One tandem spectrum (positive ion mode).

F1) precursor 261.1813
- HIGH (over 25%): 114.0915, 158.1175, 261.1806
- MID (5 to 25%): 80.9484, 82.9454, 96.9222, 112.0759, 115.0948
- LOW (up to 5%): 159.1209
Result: C12H25N2O4+; most likely C12H24N2O4 as [M+H]+. No structure assigned. Estimated probability 0.95. RT 0.3 min.
Peak formulas, by exact mass: 261.1806 = C12H25N2O4+ (precursor); 158.1175 = C8H16NO2+; 114.0915 = C6H12NO+; 112.0759 = C6H10NO+

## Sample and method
Sample origin: Homo sapiens
MS platform: Q Exactive
Study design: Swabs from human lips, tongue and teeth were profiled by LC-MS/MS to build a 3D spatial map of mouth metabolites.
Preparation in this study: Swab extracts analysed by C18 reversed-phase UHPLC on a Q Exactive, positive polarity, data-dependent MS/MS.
Material: mouth swab
Method: C18 RP-UHPLC, Q Exactive, positive mode
Project: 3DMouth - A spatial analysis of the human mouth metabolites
